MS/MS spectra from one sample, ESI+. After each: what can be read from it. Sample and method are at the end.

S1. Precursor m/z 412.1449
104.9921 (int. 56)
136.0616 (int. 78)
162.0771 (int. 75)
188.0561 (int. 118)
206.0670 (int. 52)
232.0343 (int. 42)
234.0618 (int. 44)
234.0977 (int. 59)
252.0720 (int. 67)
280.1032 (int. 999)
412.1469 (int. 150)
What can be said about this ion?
C16H22N5O8+; most likely C16H21N5O8 as [M+H]+. No structure assigned. tR 2.0 min.
Peak assignments: 136.0616 C5H6N5+ | 162.0771 C7H8N5+ | 188.0561 C8H6N5O+ | 206.0670 C8H8N5O2+ | 232.0343 C10H6N3O4+ | 234.0618 C9H8N5O3+ | 252.0720 C9H10N5O4+ | 280.1032 C11H14N5O4+ | 412.1469 C16H22N5O8+ (precursor)
Possible structures for C16H21N5O8 [M+H]+ (probability): 0.17 CCOC(=O)CC(Nc1ncnc2c1ncn2C1OC(CO)C(O)C1O)C(=O)O (in silico) | 0.05 CCOC(=O)C(CC(=O)O)Nc1ncnc2c1ncn2C1OC(CO)C(O)C1O (in silico) | 0.78 not listed

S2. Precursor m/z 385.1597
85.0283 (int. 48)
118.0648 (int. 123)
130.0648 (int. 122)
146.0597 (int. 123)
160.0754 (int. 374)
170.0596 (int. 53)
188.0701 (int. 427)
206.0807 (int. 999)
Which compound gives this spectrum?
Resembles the [M+NH4]+ spectrum of Cnidioside A (O=C(O)CCc1cc2ccoc2cc1OC1OC(CO)C(O)C(O)C1O, m/z 386.1446); the precursor differs by +HN -O. So [M+NH4]+ of C17H21NO8. Most simply O replaced by NH (such as acid to amide), position undetermined. Treat the relationship as a lead only. tR 2.0 min.
Peak assignments: 85.0283 C4H5O2+ | 118.0648 C8H8N+ | 146.0597 C9H8NO+ | 160.0754 C10H10NO+ | 188.0701 C11H10NO2+ | 206.0807 C11H12NO3+

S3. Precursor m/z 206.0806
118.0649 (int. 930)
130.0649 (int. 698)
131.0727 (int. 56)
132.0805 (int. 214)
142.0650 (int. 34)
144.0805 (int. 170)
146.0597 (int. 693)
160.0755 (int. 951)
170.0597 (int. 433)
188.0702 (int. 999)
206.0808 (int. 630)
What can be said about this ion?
Neutral formula C11H11NO3 ([M+H]+); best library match Indolelactic acid, SMILES OC(=O)C(O)Cc1c[nH]c2ccccc12. May be an in-source fragment of S2. tR 2.0 min.
Peak assignments: 118.0649 C8H8N+ (piece *c1c[nH]c2ccccc12) | 130.0649 C9H8N+ indolylmethyl (quinolinium) | 132.0805 C9H10N+ (piece *Cc1c[nH]c2ccccc12) | 142.0650 C10H8N+ (loss of CH2O2 + H2O) | 144.0805 C10H10N+ (loss of CH2O3) | 146.0597 C9H8NO+ (loss of C2H4O2) | 160.0755 C10H10NO+ (loss of CH2O2) | 170.0597 C11H8NO+ (loss of 2 H2O) | 188.0702 C11H10NO2+ (loss of H2O) | 206.0808 C11H12NO3+ (precursor)

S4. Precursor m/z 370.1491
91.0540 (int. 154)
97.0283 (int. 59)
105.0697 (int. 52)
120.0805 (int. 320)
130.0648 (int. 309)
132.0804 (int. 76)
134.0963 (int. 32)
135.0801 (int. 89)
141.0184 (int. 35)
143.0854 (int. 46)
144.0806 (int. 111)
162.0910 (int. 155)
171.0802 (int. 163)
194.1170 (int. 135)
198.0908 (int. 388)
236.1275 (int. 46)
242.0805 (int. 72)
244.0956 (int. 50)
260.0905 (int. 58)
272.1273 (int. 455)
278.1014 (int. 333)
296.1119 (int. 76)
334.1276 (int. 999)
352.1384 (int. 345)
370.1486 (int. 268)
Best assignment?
The ion is C17H24NO8+. tR 2.0 min.
Peak assignments: 91.0540 C7H7+ | 97.0283 C5H5O2+ | 105.0697 C8H9+ | 120.0805 C8H10N+ | 130.0648 C9H8N+ | 132.0804 C9H10N+ | 135.0801 C9H11O+ | 143.0854 C11H11+ | 144.0806 C10H10N+ | 162.0910 C10H12NO+ | 171.0802 C12H11O+ | 194.1170 C11H16NO2+ | 198.0908 C13H12NO+ | 236.1275 C13H18NO3+ | 242.0805 C14H12NO3+ | 244.0956 C14H14NO3+ | 260.0905 C14H14NO4+ | 272.1273 C16H18NO3+ (loss of CH6O5) | 278.1014 C14H16NO5+ (loss of C3H8O3) | 296.1119 C14H18NO6+ (loss of C3H6O2) | 334.1276 C17H20NO6+ (loss of 2 H2O) | 352.1384 C17H22NO7+ (loss of H2O) | 370.1486 C17H24NO8+ (precursor)

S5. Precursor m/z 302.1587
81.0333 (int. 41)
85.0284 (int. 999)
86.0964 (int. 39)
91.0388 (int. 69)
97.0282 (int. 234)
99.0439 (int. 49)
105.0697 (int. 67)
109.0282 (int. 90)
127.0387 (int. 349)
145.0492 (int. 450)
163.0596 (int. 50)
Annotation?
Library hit: Phenylethyl 2-Glucoside; C14H20O6; [M+NH4]+; OCC1OC(OCCc2ccccc2)C(O)C(O)C1O. Isomers are not excluded. tR 2.0 min.
Peak assignments: 81.0333 C5H5O+ | 85.0284 C4H5O2+ | 97.0282 C5H5O2+ | 99.0439 C5H7O2+ | 105.0697 C8H9+ | 109.0282 C6H5O2+ | 127.0387 C6H7O3+ | 145.0492 C6H9O4+ | 163.0596 C6H11O5+

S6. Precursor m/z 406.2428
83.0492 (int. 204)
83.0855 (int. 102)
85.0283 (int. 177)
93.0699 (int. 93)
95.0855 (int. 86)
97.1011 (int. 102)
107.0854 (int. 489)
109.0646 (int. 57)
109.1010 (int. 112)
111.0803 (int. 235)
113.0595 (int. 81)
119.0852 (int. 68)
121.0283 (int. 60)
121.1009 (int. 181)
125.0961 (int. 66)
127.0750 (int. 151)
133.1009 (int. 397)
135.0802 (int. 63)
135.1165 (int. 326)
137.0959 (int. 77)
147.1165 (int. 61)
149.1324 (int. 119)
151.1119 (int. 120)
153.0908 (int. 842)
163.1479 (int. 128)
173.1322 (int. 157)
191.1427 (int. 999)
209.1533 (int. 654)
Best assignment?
C19H36NO8+; most likely C19H32O8 as [M+NH4]+. No structure assigned. tR 2.1 min.
Peak assignments: 83.0492 C5H7O+ | 83.0855 C6H11+ | 85.0283 C4H5O2+ | 93.0699 C7H9+ | 95.0855 C7H11+ | 97.1011 C7H13+ | 107.0854 C8H11+ | 109.0646 C7H9O+ | 109.1010 C8H13+ | 111.0803 C7H11O+ | 113.0595 C6H9O2+ | 119.0852 C9H11+ | 121.0283 C7H5O2+ | 121.1009 C9H13+ | 125.0961 C8H13O+ | 127.0750 C7H11O2+ | 133.1009 C10H13+ | 135.0802 C9H11O+ | 135.1165 C10H15+ | 137.0959 C9H13O+ | 147.1165 C11H15+ | 149.1324 C11H17+ | 151.1119 C10H15O+ | 153.0908 C9H13O2+ | 163.1479 C12H19+ | 173.1322 C13H17+ | 191.1427 C13H19O+ | 209.1533 C13H21O2+

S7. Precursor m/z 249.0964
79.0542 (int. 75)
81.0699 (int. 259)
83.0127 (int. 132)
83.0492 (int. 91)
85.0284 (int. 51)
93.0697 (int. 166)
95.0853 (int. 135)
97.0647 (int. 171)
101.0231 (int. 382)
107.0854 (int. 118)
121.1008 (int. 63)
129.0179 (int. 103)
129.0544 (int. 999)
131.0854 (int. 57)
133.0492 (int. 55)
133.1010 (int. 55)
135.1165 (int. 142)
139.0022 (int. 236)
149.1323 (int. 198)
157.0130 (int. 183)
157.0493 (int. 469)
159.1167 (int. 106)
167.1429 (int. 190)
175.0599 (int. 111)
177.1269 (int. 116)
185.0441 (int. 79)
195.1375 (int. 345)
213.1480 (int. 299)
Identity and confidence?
C10H17O7+; most likely C10H16O7 as [M+H]+. No structure assigned. tR 2.1 min.
Peak assignments: 79.0542 C6H7+ | 81.0699 C6H9+ | 83.0127 C4H3O2+ | 83.0492 C5H7O+ | 85.0284 C4H5O2+ | 93.0697 C7H9+ | 95.0853 C7H11+ | 97.0647 C6H9O+ | 101.0231 C4H5O3+ | 107.0854 C8H11+ | 129.0179 C5H5O4+ | 129.0544 C6H9O3+ | 133.0492 C5H9O4+ | 157.0493 C7H9O4+ (loss of C3H8O3) | 175.0599 C7H11O5+ (loss of C3H6O2) | 185.0441 C8H9O5+ (loss of C2H8O2)

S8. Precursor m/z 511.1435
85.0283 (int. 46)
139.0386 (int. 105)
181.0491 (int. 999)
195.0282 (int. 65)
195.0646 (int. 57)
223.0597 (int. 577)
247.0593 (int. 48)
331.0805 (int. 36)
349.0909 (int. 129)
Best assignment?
The ion is C23H27O13+. tR 2.1 min.
Peak assignments: 85.0283 C4H5O2+ | 139.0386 C7H7O3+ | 181.0491 C9H9O4+ | 195.0282 C9H7O5+ | 195.0646 C10H11O4+ | 223.0597 C11H11O5+ | 247.0593 C13H11O5+ | 349.0909 C17H17O8+

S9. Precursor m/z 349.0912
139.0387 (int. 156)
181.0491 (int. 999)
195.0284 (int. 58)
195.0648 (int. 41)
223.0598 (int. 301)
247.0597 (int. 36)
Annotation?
C17H17O8+; most likely C17H16O8 as [M+H]+. No structure assigned. tR 2.1 min.
Peak assignments: 139.0387 C7H7O3+ | 181.0491 C9H9O4+ | 195.0284 C9H7O5+ | 195.0648 C10H11O4+ | 223.0598 C11H11O5+
Possible structures for C17H16O8 [M+H]+ (probability): 0.10 2-(4-hydroxy-3,5-dimethoxyphenyl)chromene-2,3,5,7-tetrol, COc1cc(C2(O)Oc3cc(O)cc(O)c3C=C2O)cc(OC)c1O | 0.03 COc1cc(OC)c2c(c1)OC(c1cc(O)c(O)c(O)c1)C(O)C2=O | 0.87 not listed

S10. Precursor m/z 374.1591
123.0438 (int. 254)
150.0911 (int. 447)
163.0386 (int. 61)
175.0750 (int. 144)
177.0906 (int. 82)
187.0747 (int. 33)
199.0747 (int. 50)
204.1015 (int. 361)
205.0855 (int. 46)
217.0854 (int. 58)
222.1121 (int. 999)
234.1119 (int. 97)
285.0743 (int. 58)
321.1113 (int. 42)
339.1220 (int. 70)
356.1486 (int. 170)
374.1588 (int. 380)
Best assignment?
The ion is C20H24NO6+. tR 2.2 min.
Peak assignments: 123.0438 C7H7O2+ | 150.0911 C9H12NO+ | 163.0386 C9H7O3+ | 175.0750 C11H11O2+ | 177.0906 C11H13O2+ | 199.0747 C13H11O2+ | 204.1015 C12H14NO2+ | 205.0855 C12H13O3+ | 217.0854 C13H13O3+ | 222.1121 C12H16NO3+ | 234.1119 C13H16NO3+ | 285.0743 C16H13O5+ (loss of C4H11NO) | 321.1113 C20H17O4+ (loss of 2 H2O + NH3) | 339.1220 C20H19O5+ (loss of H2O + NH3) | 356.1486 C20H22NO5+ (loss of H2O) | 374.1588 C20H24NO6+ (precursor)

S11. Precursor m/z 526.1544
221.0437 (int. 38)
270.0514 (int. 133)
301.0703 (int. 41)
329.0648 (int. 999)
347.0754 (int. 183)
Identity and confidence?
C23H28NO13+; most likely C23H24O13 as [M+NH4]+. No structure assigned. tR 2.2 min.
Peak assignments: 270.0514 C15H10O5+• | 301.0703 C16H13O6+ | 329.0648 C17H13O7+ | 347.0754 C17H15O8+

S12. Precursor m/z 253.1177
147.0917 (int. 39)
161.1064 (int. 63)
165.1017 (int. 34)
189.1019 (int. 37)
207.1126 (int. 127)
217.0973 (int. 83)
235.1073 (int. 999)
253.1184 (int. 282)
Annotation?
C12H17N2O4+; most likely C12H16N2O4 as [M+H]+. No structure assigned. tR 2.2 min.
Peak assignments: 161.1064 C10H13N2+ (loss of C2H4O4) | 207.1126 C11H15N2O2+ (loss of CH2O2) | 217.0973 C12H13N2O2+ (loss of 2 H2O) | 235.1073 C12H15N2O3+ (loss of H2O) | 253.1184 C12H17N2O4+ (precursor)
Possible structures for C12H16N2O4 [M+H]+ (probability): 0.32 3-ethyl-2,5-pyrazinedipropanoic acid, CCc1nc(CCC(=O)O)cnc1CCC(=O)O | 0.13 Cc1nc(CCC(=O)O)c(C)nc1CCC(=O)O | 0.05 OCC1Cc2nc3c(nc2CO1)C(CO)OCC3 | 0.50 not listed

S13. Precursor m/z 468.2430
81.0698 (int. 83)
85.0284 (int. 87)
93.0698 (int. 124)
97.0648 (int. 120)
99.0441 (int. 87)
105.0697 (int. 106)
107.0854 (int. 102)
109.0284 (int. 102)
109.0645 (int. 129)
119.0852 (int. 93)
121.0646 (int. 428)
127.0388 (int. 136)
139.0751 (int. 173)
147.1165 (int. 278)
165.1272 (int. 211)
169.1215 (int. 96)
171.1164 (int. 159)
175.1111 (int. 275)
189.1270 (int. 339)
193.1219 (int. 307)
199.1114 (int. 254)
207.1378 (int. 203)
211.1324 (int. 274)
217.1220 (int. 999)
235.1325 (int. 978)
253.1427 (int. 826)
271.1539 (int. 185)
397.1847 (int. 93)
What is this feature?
C20H38NO11+; most likely C20H34O11 as [M+NH4]+. No structure assigned. tR 2.3 min.
Peak assignments: 81.0698 C6H9+ | 85.0284 C4H5O2+ | 93.0698 C7H9+ | 97.0648 C6H9O+ | 99.0441 C5H7O2+ | 105.0697 C8H9+ | 107.0854 C8H11+ | 109.0284 C6H5O2+ | 109.0645 C7H9O+ | 119.0852 C9H11+ | 121.0646 C8H9O+ | 127.0388 C6H7O3+ | 139.0751 C8H11O2+ | 147.1165 C11H15+ | 165.1272 C11H17O+ | 169.1215 C10H17O2+ | 171.1164 C13H15+ | 175.1111 C12H15O+ | 189.1270 C13H17O+ | 193.1219 C12H17O2+ | 199.1114 C14H15O+ | 207.1378 C13H19O2+ | 211.1324 C12H19O3+ | 217.1220 C14H17O2+ | 235.1325 C14H19O3+ | 253.1427 C14H21O4+ | 271.1539 C14H23O5+ | 397.1847 C20H29O8+ (loss of H9NO3)

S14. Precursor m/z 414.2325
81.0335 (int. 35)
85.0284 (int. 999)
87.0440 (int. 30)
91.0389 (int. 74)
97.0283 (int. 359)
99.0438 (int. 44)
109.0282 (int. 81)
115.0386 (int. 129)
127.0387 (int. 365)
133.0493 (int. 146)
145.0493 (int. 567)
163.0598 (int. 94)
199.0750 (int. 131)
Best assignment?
C17H36NO10+; most likely C17H32O10 as [M+NH4]+. No structure assigned. tR 2.3 min.
Peak assignments: 85.0284 C4H5O2+ | 91.0389 C3H7O3+ | 97.0283 C5H5O2+ | 99.0438 C5H7O2+ | 109.0282 C6H5O2+ | 115.0386 C5H7O3+ | 127.0387 C6H7O3+ | 133.0493 C5H9O4+ | 145.0493 C6H9O4+ | 163.0598 C6H11O5+ | 199.0750 C13H11O2+
Possible structures for C17H32O10 [M+NH4]+ (probability): 0.42 hexyl 6-O-pentopyranosylhexopyranoside, CCCCCCOC1OC(COC2OCC(O)C(O)C2O)C(O)C(O)C1O | 0.09 1-Hexanol arabinosylglucoside, CCCCCCOC1OC(COC2OC(CO)C(O)C2O)C(O)C(O)C1O | 0.49 not listed

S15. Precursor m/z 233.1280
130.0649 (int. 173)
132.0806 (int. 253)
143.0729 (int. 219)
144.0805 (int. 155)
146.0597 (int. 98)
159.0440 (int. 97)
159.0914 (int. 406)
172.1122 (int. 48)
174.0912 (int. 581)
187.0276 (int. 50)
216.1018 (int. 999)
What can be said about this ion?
[M+H]+ of Tryptophan ethyl ester (C13H16N2O2); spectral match. CCOC(=O)C(N)Cc1c[nH]c2ccccc12 Isomers are not excluded. tR 2.3 min.
Peak assignments: 130.0649 C9H8N+ indolylmethyl (quinolinium) | 132.0806 C9H10N+ (piece *Cc1c[nH]c2ccccc12) | 143.0729 C10H9N+• | 144.0805 C10H10N+ (loss of C3H7NO2) | 146.0597 C9H8NO+ (loss of C4H9NO) | 159.0914 C10H11N2+ tryptophan immonium | 172.1122 C12H14N+ (loss of CH3NO2) | 174.0912 C11H12NO+ (loss of C2H5NO) | 216.1018 C13H14NO2+ (loss of NH3)

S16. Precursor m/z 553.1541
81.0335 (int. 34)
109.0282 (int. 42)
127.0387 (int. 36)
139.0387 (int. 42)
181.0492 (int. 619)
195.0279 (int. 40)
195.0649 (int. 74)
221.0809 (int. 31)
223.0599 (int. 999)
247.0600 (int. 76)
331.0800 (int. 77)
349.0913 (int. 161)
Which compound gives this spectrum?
C25H29O14+; most likely C25H28O14 as [M+H]+. No structure assigned. tR 2.3 min.
Peak assignments: 109.0282 C6H5O2+ | 139.0387 C7H7O3+ | 181.0492 C9H9O4+ | 195.0649 C10H11O4+ | 223.0599 C11H11O5+ | 247.0600 C13H11O5+ | 331.0800 C17H15O7+ | 349.0913 C17H17O8+

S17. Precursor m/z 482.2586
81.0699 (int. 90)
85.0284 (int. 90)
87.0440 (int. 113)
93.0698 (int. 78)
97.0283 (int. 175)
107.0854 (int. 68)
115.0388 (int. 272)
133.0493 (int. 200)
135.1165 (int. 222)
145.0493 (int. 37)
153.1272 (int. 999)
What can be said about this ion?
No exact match. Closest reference: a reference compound, CC(O)C=CC1C(C)CC(OC2OC(COC3OCC(O)(CO)C3O)C(O)C(O)C2O)CC1(C)C ([M+NH4]+ 524.3065), shifted by -42.0470 (-C3H6). Formula C21H36O11, [M+NH4]+. The formula is firmer than the structure. tR 2.4 min.
Peak assignments: 81.0699 C6H9+ | 85.0284 C4H5O2+ | 87.0440 C4H7O2+ | 93.0698 C7H9+ | 97.0283 C5H5O2+ | 107.0854 C8H11+ | 115.0388 C5H7O3+ | 133.0493 C5H9O4+ | 135.1165 C10H15+ | 145.0493 C6H9O4+ | 153.1272 C10H17O+

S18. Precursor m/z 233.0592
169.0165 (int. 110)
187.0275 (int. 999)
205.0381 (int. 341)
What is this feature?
No confident match or formula. tR 2.4 min.

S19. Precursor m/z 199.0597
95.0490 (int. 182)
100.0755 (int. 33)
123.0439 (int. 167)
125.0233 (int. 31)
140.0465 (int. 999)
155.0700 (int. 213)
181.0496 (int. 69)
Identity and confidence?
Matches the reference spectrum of Syringic acid. Formula C9H10O5, ion [M+H]+, structure COc1cc(C(=O)O)cc(OC)c1O. Isomers are not excluded. tR 2.4 min.
Peak assignments: 95.0490 C6H7O+ | 123.0439 C7H7O2+ (loss of C2H4O3) | 125.0233 C6H5O3+ (loss of C3H6O2) | 140.0465 C7H8O3+• | 155.0700 C8H11O3+ (loss of CO2) | 181.0496 C9H9O4+ (loss of H2O)

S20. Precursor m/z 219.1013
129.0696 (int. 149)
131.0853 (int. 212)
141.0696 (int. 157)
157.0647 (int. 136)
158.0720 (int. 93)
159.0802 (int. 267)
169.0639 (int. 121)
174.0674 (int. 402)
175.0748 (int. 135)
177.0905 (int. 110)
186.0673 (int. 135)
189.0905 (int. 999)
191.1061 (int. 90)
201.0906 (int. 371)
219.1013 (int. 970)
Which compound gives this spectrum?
The ion is C13H15O3+. tR 2.5 min.
Peak assignments: 129.0696 C10H9+ (loss of C3H6O3) | 131.0853 C10H11+ (loss of C3H4O3) | 141.0696 C11H9+ (loss of C2H6O3) | 157.0647 C11H9O+ (loss of C2H6O2) | 159.0802 C11H11O+ (loss of C2H4O2) | 169.0639 C12H9O+ (loss of CH6O2) | 174.0674 C11H10O2+• | 175.0748 C11H11O2+ (loss of C2H4O) | 177.0905 C11H13O2+ (loss of C2H2O) | 186.0673 C12H10O2+• | 189.0905 C12H13O2+ (loss of CH2O) | 191.1061 C12H15O2+ (loss of CO) | 201.0906 C13H13O2+ (loss of H2O) | 219.1013 C13H15O3+ (precursor)

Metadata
MS platform: Q Exactive
Material: wine stain extract
Extract: methanol-water (1:1)
Method: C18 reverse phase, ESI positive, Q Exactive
Run type: standard
Dataset: phase2 1000 teeth
